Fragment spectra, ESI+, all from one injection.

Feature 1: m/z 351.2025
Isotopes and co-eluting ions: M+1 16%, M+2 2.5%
72.0815 (3), 91.0547 (5, C7H7+), 114.1028 (2), 119.0493 (20, C8H7O+), 128.1184 (13, C6H14N3+), 129.1024 (3), 147.0441 (23, C9H7O2+), 175.0390 (55, C10H7O3+ (loss of C7H20N4O)), 176.0425 (3), 207.0652 (95, C11H11O4+ (loss of C6H16N4)), 208.0690 (5), 277.1544 (5, C15H21N2O3+ (loss of C2H6N2O)), 278.1376 (5), 295.1659 (3), 320.1607 (2), 334.1752 (5), 351.2025 (100, precursor)
Interpretation: Likely formula C17H26N4O4 ([M+H]+, ion C17H27N4O4+). Class: Cinnamic acids and derivatives. RT = 5.2 min CE 40.
Candidates for C17H26N4O4 [M+H]+, with the chance of each: CNC(=N)NCCCCNC(=O)C=Cc1cc(OC)c(O)c(OC)c1 (in silico): 0.11 | something else: 0.89

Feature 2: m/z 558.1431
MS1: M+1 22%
70.0655 (2), 146.0607 (2), 188.0713 (6, C11H10NO2+), 201.0367 (2), 203.0530 (4), 205.0977 (2), 259.0789 (5, C9H16NaO7+), 300.9633 (9), 347.0946 (100, C12H20NaO10+), 365.1052 (34, C12H22NaO11+ (loss of C9H7NO4)), 393.0996 (40, C13H22NaO12+ (loss of C8H7NO3)), 541.1362 (3), 558.1373 (29)
Interpretation: Likely formula C21H29NO15 ([M+Na]+, ion C21H29NNaO15+). RT = 5.2 min CE 40.
Candidates for C21H29NO15 [M+Na]+, with the chance of each: COc1ccc2c(c1)OC(OC1OC(COC3OC(CO)C(O)C(O)C3O)C(O)C(O)C1O)C(=O)N2O (in silico): 0.07 | COc1ccc2c(c1)OC(OC1OC(CO)C(OC3OC(CO)C(O)C(O)C3O)C(O)C1O)C(=O)N2O (in silico): 0.05 | something else: 0.88

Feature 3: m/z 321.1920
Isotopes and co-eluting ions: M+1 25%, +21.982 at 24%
60.0563 (4), 70.0653 (3), 72.0814 (4), 114.1027 (4, C5H12N3+), 117.0337 (7, C8H5O+), 128.1182 (11, C6H14N3+ (loss of C10H11NO3)), 129.1023 (4, C6H13N2O+ (loss of C10H12N2O2)), 145.0283 (42, C9H5O2+ (loss of C7H20N4O)), 149.0593 (2, C9H9O2+ (loss of C7H16N4O)), 177.0546 (100, C10H9O3+ (loss of C6H16N4)), 178.0581 (4), 247.1431 (5), 248.1275 (6), 265.1555 (3), 300.9657 (4), 303.1420 (5), 304.1718 (5), 321.1917 (74, precursor)
Interpretation: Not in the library, but it fragments like Feruloyl agmatine (COc1cc(C=CC(=O)NCCCCN=C(N)N)ccc1O) offset by +14.0157 = +CH2. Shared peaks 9, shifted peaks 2. Ion C16H25N4O3+, neutral C16H24N4O3. The link is tentative. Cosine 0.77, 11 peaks. RT = 5.3 min CE 40.

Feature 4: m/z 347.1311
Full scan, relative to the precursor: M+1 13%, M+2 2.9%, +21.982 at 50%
69.0338 (1), 85.0287 (1, C4H5O2+), 97.0288 (1), 153.0546 (1, C8H9O3+ (loss of C5H15NaO6)), 167.0681 (2, C7H12NaO3+ (loss of C6H12O6)), 185.0418 (3, C6H10NaO5+ (loss of C7H14O4)), 185.0788 (11, C7H14NaO4+ (loss of C6H10O5)), 203.0526 (4, C6H12NaO6+ (loss of C7H12O3)), 285.1310 (3, C12H22NaO6+ (loss of CH2O3)), 300.9633 (1), 301.1258 (16, C12H22NaO7+ (loss of CH2O2)), 302.1295 (1), 347.1308 (100, precursor)
Interpretation: Likely formula C13H24O9 ([M+Na]+, ion C13H24NaO9+). RT = 5.3 min CE 40.

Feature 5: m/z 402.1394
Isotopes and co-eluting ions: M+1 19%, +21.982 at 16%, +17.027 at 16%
69.0341 (8, C4H5O+), 78.0345 (9, C5H4N+), 81.0340 (16, C5H5O+), 85.0289 (10, C4H5O2+), 97.0288 (6, C5H5O2+), 106.0290 (67, C6H4NO+), 109.0286 (17, C6H5O2+), 124.0393 (100, C6H6NO2+), 127.0390 (10, C6H7O3+), 151.0387 (5, C8H7O3+), 167.0703 (7, C9H11O3+), 181.0494 (20, C9H9O4+), 215.8260 (13), 221.0812 (8, C12H13O4+ (loss of C5H11NO6)), 250.0708 (39, C12H12NO5+ (loss of C5H12O5)), 268.0814 (77, C12H14NO6+ (loss of C5H10O4)), 269.0844 (7), 402.1339 (20)
Interpretation: Ion formula probably C17H24NO10+. RT = 5.3 min CE 40.

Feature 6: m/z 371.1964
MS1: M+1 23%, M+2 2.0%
58.0658 (4, C3H8N+), 60.0815 (13, C3H10N+), 91.0547 (4, C7H7+), 103.0546 (9, C8H7+), 105.0702 (8, C8H9+), 107.0494 (5, C7H7O+), 119.0493 (5, C8H7O+), 123.0443 (5, C7H7O2+), 131.0492 (4, C9H7O+), 136.0757 (13, C8H10NO+), 144.0445 (3, C9H6NO+), 162.0549 (47, C9H8NO2+), 165.0546 (3, C9H9O3+), 182.0816 (2, C9H12NO3+ (loss of C12H15NO)), 208.0605 (5, C10H10NO4+ (loss of C11H17N)), 214.0676 (3), 266.1176 (3, C17H16NO2+ (loss of C4H11NO2)), 371.1968 (100, precursor)
Interpretation: The ion is C21H27N2O4+. RT = 5.3 min CE 40.

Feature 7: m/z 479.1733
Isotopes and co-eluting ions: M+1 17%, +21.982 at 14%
69.0342 (1), 81.0340 (1), 85.0288 (2, C4H5O2+), 97.0289 (1), 155.0679 (1), 185.0423 (1), 203.0532 (1), 245.0647 (2, C8H14NaO7+), 275.0732 (1, C9H16NaO8+), 299.1078 (1), 300.9731 (1), 305.0839 (8, C10H18NaO9+ (loss of C8H14O4)), 317.1211 (2, C12H22NaO8+ (loss of C6H10O5)), 347.0949 (11, C12H20NaO10+ (loss of C6H12O3)), 365.1052 (24, C12H22NaO11+ (loss of C6H10O2)), 365.1454 (1), 366.1049 (1), 479.1724 (100, precursor)
Interpretation: Likely formula C18H32O13 ([M+Na]+, ion C18H32NaO13+). RT = 5.3 min CE 40.
Candidates for C18H32O13 [M+Na]+, with the chance of each: CC(C)CC(OC1OC(COC2OC(CO)C(O)C(O)C2O)C(O)C(O)C1O)C(=O)O (in silico): 0.09 | CC1OC(OC2C(O)C(CO)OC(O)C2OC2OC(CO)C(O)C(O)C2O)CCC1O: 0.04 | something else: 0.87

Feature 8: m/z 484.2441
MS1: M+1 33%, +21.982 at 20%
72.0814 (6, C4H10N+), 84.0813 (7, C5H10N+), 112.1119 (4, C7H14N+), 117.0337 (13, C8H5O+), 129.1384 (3, C7H17N2+), 135.0440 (4, C8H7O2+), 145.0284 (48, C9H5O2+), 149.0599 (5, C9H9O2+), 163.0389 (43, C9H7O3+), 177.0547 (72, C10H9O3+), 220.0970 (11, C12H14NO3+), 234.1127 (43, C13H16NO3+), 291.1714 (3, C16H23N2O3+ (loss of C10H11NO3)), 300.9630 (4), 308.1964 (9, C16H26N3O3+ (loss of C10H8O3)), 322.2110 (7), 467.2181 (6, C26H31N2O6+ (loss of NH3)), 484.2446 (100, precursor)
Interpretation: The ion is C26H34N3O6+. RT = 5.3 min CE 40.

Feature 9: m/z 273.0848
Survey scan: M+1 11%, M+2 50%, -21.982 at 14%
56.9654 (4), 84.9599 (3), 91.0546 (2, C7H7+ (loss of C5H7N2NaO4)), 98.9756 (4), 119.0492 (6, C8H7O+ (loss of C4H7N2NaO3)), 126.0904 (3), 127.0977 (10), 130.0650 (4, C9H8N+ (loss of C3H6NNaO4)), 132.0802 (2, C9H10N+ (loss of C3H4NNaO4)), 147.0438 (24, C9H7O2+ (loss of C3H7N2NaO2)), 181.0492 (6, C9H9O4+ (loss of C3H5N2Na)), 181.0654 (3), 213.1021 (7), 214.0476 (26, C10H9NNaO3+ (loss of C2H5NO)), 255.1246 (8), 257.0389 (7), 266.0455 (3), 273.0841 (100, precursor)
Interpretation: The ion is C12H14N2NaO4+. This ion alone may not settle the call. RT = 5.3 min CE 40.

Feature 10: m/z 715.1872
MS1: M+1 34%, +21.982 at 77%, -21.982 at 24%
85.0290 (3), 124.0397 (5), 151.0389 (100, C8H7O3+), 300.9399 (5), 300.9806 (9), 307.0606 (4, C18H11O5+), 313.0937 (14, C14H17O8+), 321.0747 (3), 337.0704 (3), 379.0799 (4), 391.0833 (5, C22H15O7+), 553.1309 (4), 559.1267 (4), 595.1402 (4), 649.1534 (5), 679.1666 (3), 711.1973 (4), 715.1785 (5)
Interpretation: Likely formula C34H34O17 ([M+H]+, ion C34H35O17+). RT = 5.3 min CE 40.
Candidates for C34H34O17 [M+H]+, with the chance of each: COc1cc(C(=O)OC2C(c3c(O)c(C4OCC(O)C(O)C4O)c(O)c4c(=O)cc(-c5ccc(O)cc5)oc34)OC(CO)C(O)C2O)ccc1O (in silico): 0.07 | COc1cc(C(=O)OC2C(c3c(O)c(C4OC(CO)C(O)C(O)C4O)c(O)c4c(=O)cc(-c5ccc(O)cc5)oc34)OCC(O)C2O)ccc1O (in silico): 0.03 | something else: 0.90

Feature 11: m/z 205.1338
58.0658 (5, C3H8N+ dimethyliminium), 118.0652 (21, C8H8N+ (loss of C4H9NO)), 130.0651 (2, C9H8N+ indolylmethyl (quinolinium)), 132.0807 (8, C9H10N+ (loss of C3H7NO)), 142.0651 (3, C10H8N+ (loss of C2H9NO)), 143.0729 (3), 144.0807 (14, C10H10N+ (loss of C2H7NO)), 146.0598 (70, C9H8NO+ from *Cc1c[nH]c2cccc(O)c12), 147.0635 (3), 159.0916 (9, C10H11N2+ (loss of C2H6O)), 170.0600 (6), 188.0704 (100), 189.0739 (4), 205.1338 (19, precursor)
Interpretation: C12H16N2O, seen as [M+H]+. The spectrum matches Psilocin, CN(C)CCc1c[nH]c2cccc(O)c12 (MSI level 2). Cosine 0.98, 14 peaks. RT = 5.3 min CE 40.

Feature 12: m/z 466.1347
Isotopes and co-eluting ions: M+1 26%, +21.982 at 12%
53.0395 (3), 65.0393 (3), 69.0343 (4), 70.0658 (2), 78.0341 (5, C5H4N+), 81.0342 (5, C5H5O+), 85.0290 (4), 106.0290 (23, C6H4NO+), 109.0290 (4, C6H5O2+), 124.0395 (43, C6H6NO2+), 127.0394 (3), 140.0466 (6), 153.0553 (3), 181.0496 (100, C9H9O4+), 182.0534 (3), 250.0712 (15, C12H12NO5+), 268.0818 (25, C12H14NO6+ (loss of C9H10O5)), 466.1323 (10, precursor)
Interpretation: Likely formula C21H23NO11 ([M+H]+, ion C21H24NO11+). RT = 5.3 min CE 40.

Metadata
Sample origin: Triticum aestivum
Acquired on: Thermo Q Exactive HF-X Orbitrap
Material: grain
Strain: Zhengmai 7698
Method: positive polarity, C18
Extract: 80% methanol
This injection: sample source: wheat grains; chromatography: Reversed phase; Thermo Hypersil GOLD C18 (100 x 2.1mm, 1.9um)
Study: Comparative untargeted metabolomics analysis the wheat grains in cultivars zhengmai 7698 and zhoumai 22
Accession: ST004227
